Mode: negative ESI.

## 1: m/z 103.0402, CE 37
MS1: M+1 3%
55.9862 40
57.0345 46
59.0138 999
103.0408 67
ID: Composition C4H7O3-; not identified further. Confidence 1.00. Retention time: 993 s.
Annotated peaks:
- 103.0408 C4H7O3- (precursor)
- 59.0138 C2H3O2- (loss of C2H4O)
- 57.0345 C3H5O- (loss of CH2O2)

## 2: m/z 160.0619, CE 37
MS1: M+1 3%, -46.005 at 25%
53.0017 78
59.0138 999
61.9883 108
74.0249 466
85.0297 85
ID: Composition C6H10NO4-; not identified further. Confidence 1.00. Retention time: 997 s.
Annotated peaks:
- 85.0297 C4H5O2- (loss of C2H5NO2)
- 74.0249 C2H4NO2- (loss of C4H6O2)
- 59.0138 C2H3O2-

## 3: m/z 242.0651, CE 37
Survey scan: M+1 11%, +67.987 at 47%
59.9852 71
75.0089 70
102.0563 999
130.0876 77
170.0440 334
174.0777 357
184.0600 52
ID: C8H13NNaO6-; most likely C7H13NO4 as [M-H+HCOONa]-. No structure assigned. Likely class: Carboxylic acids and derivatives. This ion alone may not settle the call. Confidence 0.92. Retention time: 1000 s.
Annotated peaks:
- 184.0600 C6H11NNaO4- (loss of C2H2O2)
- 174.0777 C7H12NO4- (loss of CHNaO2)
- 170.0440 C5H9NNaO4- (loss of C3H4O2)
- 130.0876 C6H12NO2-
- 102.0563 C4H8NO2-
- 75.0089 C2H3O3-

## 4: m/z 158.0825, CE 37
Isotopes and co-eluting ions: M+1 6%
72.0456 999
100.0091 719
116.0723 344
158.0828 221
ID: C7H12NO3-; most likely C7H13NO3 as [M-H]-. No structure assigned. Confidence 0.90. Retention time: 1004 s.
Annotated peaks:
- 158.0828 C7H12NO3- (precursor)
- 116.0723 C5H10NO2- (loss of C2H2O)
- 72.0456 C3H6NO- (loss of C4H6O2)

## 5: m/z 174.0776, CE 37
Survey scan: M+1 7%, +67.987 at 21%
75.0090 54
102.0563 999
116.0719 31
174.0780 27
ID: C7H12NO4-; most likely C7H13NO4 as [M-H]-. No structure assigned. Likely class: Carboxylic acids and derivatives. Confidence 0.98. Retention time: 1008 s.
Annotated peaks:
- 174.0780 C7H12NO4- (precursor)
- 102.0563 C4H8NO2- (loss of C3H4O2)
- 75.0090 C2H3O3- (loss of C5H9NO)

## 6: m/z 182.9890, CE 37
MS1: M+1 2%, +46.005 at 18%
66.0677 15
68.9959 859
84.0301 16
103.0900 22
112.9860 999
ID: Composition C3HF6O2-; not identified further. Confidence 0.98. Retention time: 1010 s.
Annotated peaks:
- 112.9860 C2F3O2- (loss of CHF3)
- 68.9959 CF3-

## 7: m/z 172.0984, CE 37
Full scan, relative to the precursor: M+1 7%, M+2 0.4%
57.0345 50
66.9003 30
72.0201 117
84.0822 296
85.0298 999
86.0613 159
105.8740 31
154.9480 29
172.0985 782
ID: C8H14NO3-; most likely C8H15NO3 as [M-H]-. No structure assigned. Confidence 0.98. Retention time: 1012 s.
Ranked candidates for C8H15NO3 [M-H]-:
- CC(C)(C(=O)O)N1CCOCC1 (0.33)
- something else (0.67)
Annotated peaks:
- 172.0985 C8H14NO3- (precursor)
- 86.0613 C4H8NO- (loss of C4H6O2)
- 85.0298 C4H5O2- (loss of C4H9NO)
- 84.0822 C5H10N- (loss of C3H4O3)
- 57.0345 C3H5O-

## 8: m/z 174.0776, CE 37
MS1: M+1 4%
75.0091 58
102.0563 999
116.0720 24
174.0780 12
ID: C7H12NO4-; most likely C7H13NO4 as [M-H]-. No structure assigned. Likely class: Carboxylic acids and derivatives. Confidence 0.98. Retention time: 1033 s.
Annotated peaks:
- 174.0780 C7H12NO4- (precursor)
- 102.0563 C4H8NO2- (loss of C3H4O2)
- 75.0091 C2H3O3- (loss of C5H9NO)

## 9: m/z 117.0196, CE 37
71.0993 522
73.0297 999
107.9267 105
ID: C4H5O4-; most likely C4H6O4 as [M-H]-. No structure assigned. Confidence 0.93. Retention time: 1035 s.
Ranked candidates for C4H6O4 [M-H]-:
- Succinic acid, O=C(O)CCC(=O)O (0.36)
- 2-(2-hydroxyoxiran-2-yl)acetic acid, O=C(O)CC1(O)CO1 (0.07)
- Methylmalonic acid, CC(C(=O)O)C(=O)O (0.06)
- something else (0.51)
Annotated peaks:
- 73.0297 C3H5O2- (loss of CO2)

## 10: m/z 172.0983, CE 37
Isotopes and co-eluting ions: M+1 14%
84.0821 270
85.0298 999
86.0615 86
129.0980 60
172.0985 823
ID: C8H14NO3-; most likely C8H15NO3 as [M-H]-. No structure assigned. Confidence 0.99. Retention time: 1036 s.
Ranked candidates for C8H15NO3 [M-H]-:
- CC(C)(C(=O)O)N1CCOCC1 (0.33)
- something else (0.67)
Annotated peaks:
- 172.0985 C8H14NO3- (precursor)
- 86.0615 C4H8NO- (loss of C4H6O2)
- 85.0298 C4H5O2- (loss of C4H9NO)
- 84.0821 C5H10N- (loss of C3H4O3)

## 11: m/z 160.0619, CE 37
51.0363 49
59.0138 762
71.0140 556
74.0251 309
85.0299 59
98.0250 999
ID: Composition C6H10NO4-; not identified further. Confidence 1.00. Retention time: 1043 s.
Ranked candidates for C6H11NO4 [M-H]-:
- 4-[acetyl(hydroxy)amino]butanoic acid, CC(=O)N(O)CCCC(=O)O (0.07)
- N-acetyl-threonine, CC(=O)NC(C(=O)O)C(C)O (0.04)
- something else (0.89)
Annotated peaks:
- 98.0250 C4H4NO2- (loss of C2H6O2)
- 85.0299 C4H5O2- (loss of C2H5NO2)
- 74.0251 C2H4NO2- (loss of C4H6O2)
- 71.0140 C3H3O2- (loss of C3H7NO2)
- 59.0138 C2H3O2-

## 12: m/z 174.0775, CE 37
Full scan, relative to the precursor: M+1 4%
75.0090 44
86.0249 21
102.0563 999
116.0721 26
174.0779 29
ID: C7H12NO4-; most likely C7H13NO4 as [M-H]-. No structure assigned. Likely class: Carboxylic acids and derivatives. Confidence 0.98. Retention time: 1057 s.
Annotated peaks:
- 174.0779 C7H12NO4- (precursor)
- 102.0563 C4H8NO2- (loss of C3H4O2)
- 75.0090 C2H3O3- (loss of C5H9NO)

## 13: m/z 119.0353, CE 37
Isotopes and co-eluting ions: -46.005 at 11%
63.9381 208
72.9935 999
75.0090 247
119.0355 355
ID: Composition C4H7O4-; not identified further. Confidence 1.00. Retention time: 1059 s.
Annotated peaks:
- 119.0355 C4H7O4- (precursor)
- 75.0090 C2H3O3- (loss of C2H4O)
- 72.9935 C2HO3- (loss of C2H6O)

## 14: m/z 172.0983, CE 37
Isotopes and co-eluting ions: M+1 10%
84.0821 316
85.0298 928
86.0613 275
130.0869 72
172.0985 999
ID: Composition C8H14NO3-; not identified further. Confidence 1.00. Retention time: 1061 s.
Annotated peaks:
- 172.0985 C8H14NO3- (precursor)
- 130.0869 C6H12NO2- (loss of C2H2O)
- 86.0613 C4H8NO- (loss of C4H6O2)
- 85.0298 C4H5O2- (loss of C4H9NO)
- 84.0821 C5H10N- (loss of C3H4O3)

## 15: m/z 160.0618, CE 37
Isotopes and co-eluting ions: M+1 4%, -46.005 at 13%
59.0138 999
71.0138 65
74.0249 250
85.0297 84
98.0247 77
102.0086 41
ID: Composition C6H10NO4-; not identified further. Confidence 1.00. Retention time: 1068 s.
Annotated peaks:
- 98.0247 C4H4NO2- (loss of C2H6O2)
- 85.0297 C4H5O2- (loss of C2H5NO2)
- 74.0249 C2H4NO2- (loss of C4H6O2)
- 71.0138 C3H3O2- (loss of C3H7NO2)
- 59.0138 C2H3O2-

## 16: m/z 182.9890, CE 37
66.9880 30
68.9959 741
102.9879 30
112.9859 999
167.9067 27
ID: Composition C3HF6O2-; not identified further. Confidence 1.00. Retention time: 1068 s.
Annotated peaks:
- 112.9859 C2F3O2- (loss of CHF3)
- 68.9959 CF3-

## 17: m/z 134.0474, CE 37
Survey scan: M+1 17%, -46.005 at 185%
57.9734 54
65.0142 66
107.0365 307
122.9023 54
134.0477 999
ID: Composition C5H4N5-; not identified further. Confidence 1.00. Retention time: 1074 s.
Annotated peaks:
- 134.0477 C5H4N5- (precursor)
- 107.0365 C4H3N4- (loss of HCN)
- 65.0142 C3HN2- (loss of C2H3N3)

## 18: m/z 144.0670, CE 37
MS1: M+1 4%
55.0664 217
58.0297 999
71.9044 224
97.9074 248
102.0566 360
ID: C6H10NO3-; most likely C6H11NO3 as [M-H]-. No structure assigned. Likely class: Carboxylic acids and derivatives. Confidence 0.99. Retention time: 1081 s.
Ranked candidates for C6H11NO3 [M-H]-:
- 4-acetamidobutanoate, CC(=O)NCCCC(=O)O (0.11)
- 3-acetamidobutanoic acid, CC(=O)NC(C)CC(=O)O (0.11)
- something else (0.78)
Annotated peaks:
- 102.0566 C4H8NO2- (loss of C2H2O)
- 58.0297 C2H4NO- (loss of C4H6O2)

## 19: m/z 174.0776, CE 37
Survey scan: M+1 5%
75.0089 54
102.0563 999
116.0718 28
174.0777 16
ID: C7H12NO4-; most likely C7H13NO4 as [M-H]-. No structure assigned. Likely class: Carboxylic acids and derivatives. Confidence 0.98. Retention time: 1082 s.
Annotated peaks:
- 174.0777 C7H12NO4- (precursor)
- 102.0563 C4H8NO2- (loss of C3H4O2)
- 75.0089 C2H3O3- (loss of C5H9NO)

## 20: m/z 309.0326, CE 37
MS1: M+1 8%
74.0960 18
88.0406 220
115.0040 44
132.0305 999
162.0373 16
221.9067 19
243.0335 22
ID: No annotation. Retention time: 1082 s.

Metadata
Species: Mus musculus
Instrument: Thermo Q Exactive Plus Orbitrap
This injection: genotype: wild type; time: 60 min after glutamine; material: primary hepatocytes; treatment: 5 mM glutamine resupply after glutamine-free medium; chromatography: Other; HILICpak VT50 2D column (150 mm x 2.0 mm, 5 µm particle size, Shodex, Japan)
Title: GLS2KO vs WT mouse hepatocytes
